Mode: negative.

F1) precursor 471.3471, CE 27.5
top (> 50 %)	471.3473 [C30H47O4- (precursor)]
mid (4–15 %)	407.3319 [C29H43O- loss of CH2O2 + H2O]
low (≤ 4 %)	83.0502 [C5H7O-] 391.3004 [C28H39O- loss of C2H8O3] 399.3260 409.3065 411.3253 423.3265 [C29H43O2- loss of CH4O2] 425.3428 [C29H45O2- loss of CH2O2] 427.3572
Call: Ion formula C30H47O4-; adduct and structure open. (p = 1.00).

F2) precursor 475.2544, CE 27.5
top (> 50 %)	59.0137 [C2H3O2-]
high (15–50 %)	71.0138 [C3H3O2-] 89.0244 [C3H5O3-] 101.0243 [C4H5O3-] 415.2331
mid (4–15 %)	113.0245 [C5H5O3-] 119.0349 [C4H7O4-] 160.0163 161.0457 [C6H9O5-] 175.0396 [C10H7O3-]
Call: Ion formula C23H39O10-; adduct and structure open. (p = 0.99).

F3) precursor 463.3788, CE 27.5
top (> 50 %)	463.3801 [C29H51O4- (precursor)]
high (15–50 %)	135.0813 [C9H11O-] 421.3700 [C27H49O3- loss of C2H2O]
mid (4–15 %)	120.0581 [C8H8O-•] 295.2631
low (≤ 4 %)	78.9590 125.0609 [C7H9O2-] 137.0607 [C8H9O2-] 403.3563 422.3761
Call: Ion formula C29H51O4-; adduct and structure open. (p = 0.98).

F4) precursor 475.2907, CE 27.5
top (> 50 %)	59.0137 [C2H3O2-] 475.2905 [C24H43O9- (precursor)]
high (15–50 %)	71.0137 [C3H3O2-]
mid (4–15 %)	89.0243 [C3H5O3-] 101.0244 [C4H5O3-] 113.0244 [C5H5O3-] 119.0350 [C4H7O4-] 269.1544 313.1441
low (≤ 4 %)	457.2789
Call: Ion C24H43O9-, likely [M-H]- of C24H44O9; structure open. (p = 0.96).
Chance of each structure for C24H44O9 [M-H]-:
CCCCCC(OC1OC(CO)C(O)C(O)C1O)C(O)CC=CCCCCCCCC(=O)O (in silico) 0.11
other 0.89

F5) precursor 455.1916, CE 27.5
top (> 50 %)	59.0137 [C2H3O2-] 233.1179
mid (4–15 %)	61.9882 113.0243 [C5H5O3-] 171.1177 [C13H15-] 234.1210
low (≤ 4 %)	71.0137 79.0553 83.0502 189.1282
Call: Ion formula C22H31O10-; adduct and structure open. (p = 0.99).
Chance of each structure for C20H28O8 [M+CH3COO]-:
Lobetyolin, CC=CC#CC#CC(O)C(C=CCCCO)OC1OC(CO)C(O)C(O)C1O 0.10
Cc1cc2c(c(C)c1CCO)C(=O)C(C)C2OC1OC(CO)C(O)C(O)C1O 0.09
Pteroside C, Cc1cc2c(c(C)c1CCOC1OC(CO)C(O)C(O)C1O)C(=O)C(C)C2O 0.05
OCCC(O)CCC=CC#CC#CC=CCOC1OC(CO)C(O)C(O)C1O 0.03
other 0.73

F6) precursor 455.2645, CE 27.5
top (> 50 %)	455.2643 [C24H39O8- (precursor)]
high (15–50 %)	59.0137 [C2H3O2-] 71.0137 [C3H3O2-] 89.0244 [C3H5O3-]
mid (4–15 %)	85.0294 [C4H5O2-] 101.0243 [C4H5O3-] 113.0245 [C5H5O3-] 119.0349 [C4H7O4-] 275.2011 293.2126 [C18H29O3-]
Call: Ion C24H39O8-, likely [M-H]- of C24H40O8; structure open. (p = 0.98).

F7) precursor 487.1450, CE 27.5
top (> 50 %)	119.0501 [C8H7O-] 163.0399 [C9H7O3-]
high (15–50 %)	82.9541 135.0451 [C8H7O2-] 161.0243 [C9H5O3-] 179.0347 [C9H7O4-] 487.1432 [C21H27O13- (precursor)]
mid (4–15 %)	59.0137 [C2H3O2-] 71.0137 [C3H3O2-] 251.0557
Call: Ion C21H27O13-, likely [M-H]- of C21H28O13; structure open. (p = 0.99).

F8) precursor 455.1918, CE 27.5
top (> 50 %)	59.0137 [C2H3O2-]
high (15–50 %)	207.1389 [C13H19O2-]
mid (4–15 %)	57.0344 [C3H5O-] 61.9883 71.0138 [C3H3O2-] 203.0558 [C8H11O6-]
low (≤ 4 %)	73.0292 101.0243 113.0241 192.1156
Call: Ion formula C22H31O10-; adduct and structure open. (p = 0.99).
Chance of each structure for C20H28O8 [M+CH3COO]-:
Lobetyolin, CC=CC#CC#CC(O)C(C=CCCCO)OC1OC(CO)C(O)C(O)C1O 0.10
Cc1cc2c(c(C)c1CCO)C(=O)C(C)C2OC1OC(CO)C(O)C(O)C1O 0.09
Pteroside C, Cc1cc2c(c(C)c1CCOC1OC(CO)C(O)C(O)C1O)C(=O)C(C)C2O 0.05
OCCC(O)CCC=CC#CC#CC=CCOC1OC(CO)C(O)C(O)C1O 0.03
other 0.73

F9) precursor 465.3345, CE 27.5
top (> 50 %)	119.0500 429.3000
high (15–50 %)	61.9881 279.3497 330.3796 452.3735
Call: No annotation.

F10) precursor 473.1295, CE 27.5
top (> 50 %)	135.0451 [C8H7O2-] 161.0242 [C9H5O3-] 179.0347 [C9H7O4-] 353.0871
high (15–50 %)	59.0137 [C2H3O2-] 133.0293 [C8H5O2-] 251.0556 311.0767 383.0975 413.1080
Call: Ion formula C20H25O13-; adduct and structure open. (p = 1.00).

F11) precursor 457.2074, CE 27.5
top (> 50 %)	59.0137 [C2H3O2-]
high (15–50 %)	61.9882
mid (4–15 %)	71.0137 [C3H3O2-] 73.0295 [C3H5O2-] 101.0244 [C4H5O3-] 235.1331
low (≤ 4 %)	113.0241 161.0452 173.0450 203.0553
Call: Ion formula C22H33O10-; adduct and structure open. (p = 0.99).

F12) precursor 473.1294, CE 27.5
top (> 50 %)	353.0667 [C19H13O7-]
high (15–50 %)	59.0137 [C2H3O2-] 71.0137 [C3H3O2-] 75.0086 [C2H3O3-] 89.0243 [C3H5O3-] 161.0245 [C9H5O3-] 297.0765 311.0981 [C11H19O10-] 325.0710 383.0765
Call: Tentative composition C20H25O13-. (p = 0.63).

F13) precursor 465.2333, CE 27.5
top (> 50 %)	59.0137 [C2H3O2-] 167.1075 [C10H15O2-]
high (15–50 %)	71.0137 [C3H3O2-] 89.0243 [C3H5O3-] 101.0242 [C4H5O3-] 113.0244 [C5H5O3-] 149.0970 [C10H13O-] 167.0348 [C8H7O4-] 179.0558 [C6H11O6-] 405.2125
Call: Ion formula C21H37O11-; adduct and structure open. (p = 1.00).

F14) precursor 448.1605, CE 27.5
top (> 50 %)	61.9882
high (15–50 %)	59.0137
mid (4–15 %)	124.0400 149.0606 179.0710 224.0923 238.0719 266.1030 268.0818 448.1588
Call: No confident match or formula.

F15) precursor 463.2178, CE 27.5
top (> 50 %)	59.0137 [C2H3O2-] 71.0137 [C3H3O2-] 89.0243 [C3H5O3-] 101.0243 [C4H5O3-] 149.0453 [C5H9O5-] 463.2181 [C21H35O11- (precursor)]
high (15–50 %)	73.0294 [C3H5O2-] 85.0294 [C4H5O2-] 99.0087 [C4H3O3-] 113.0243 [C5H5O3-]
Call: Ion C21H35O11-, likely [M-H]- of C21H36O11; structure open. (p = 0.97).

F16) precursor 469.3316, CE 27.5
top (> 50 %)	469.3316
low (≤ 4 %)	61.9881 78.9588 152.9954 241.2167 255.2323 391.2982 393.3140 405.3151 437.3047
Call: Unknown.

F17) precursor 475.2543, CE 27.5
top (> 50 %)	59.0137 [C2H3O2-]
high (15–50 %)	71.0137 [C3H3O2-] 89.0244 [C3H5O3-] 101.0243 [C4H5O3-] 415.2331
mid (4–15 %)	113.0243 [C5H5O3-] 119.0350 [C4H7O4-] 160.0163 161.0457 [C6H9O5-] 175.0395 [C10H7O3-]
Call: Ion formula C23H39O10-; adduct and structure open. (p = 0.99).

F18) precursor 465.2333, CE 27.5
top (> 50 %)	465.2332 [C21H37O11- (precursor)]
high (15–50 %)	59.0137 [C2H3O2-] 71.0137 [C3H3O2-] 73.0294 [C3H5O2-] 85.0294 [C4H5O2-] 89.0243 [C3H5O3-] 101.0243 [C4H5O3-] 333.1913
mid (4–15 %)	113.0244 [C5H5O3-] 161.0452 [C6H9O5-]
Call: Ion formula C21H37O11-; adduct and structure open. (p = 1.00).

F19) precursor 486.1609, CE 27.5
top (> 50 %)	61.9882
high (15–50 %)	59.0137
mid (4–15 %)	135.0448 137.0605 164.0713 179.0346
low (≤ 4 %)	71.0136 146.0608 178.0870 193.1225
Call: Unknown.

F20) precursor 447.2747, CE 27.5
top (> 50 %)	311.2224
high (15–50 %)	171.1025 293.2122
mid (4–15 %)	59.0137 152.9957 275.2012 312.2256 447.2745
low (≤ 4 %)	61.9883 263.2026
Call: No confident match or formula.

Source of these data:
Study organism: Osmanthus fragrans
MS platform: Q Exactive
Project: Reference metabolome of Osmanthus fragrans, several tissues, redundant spectra removed
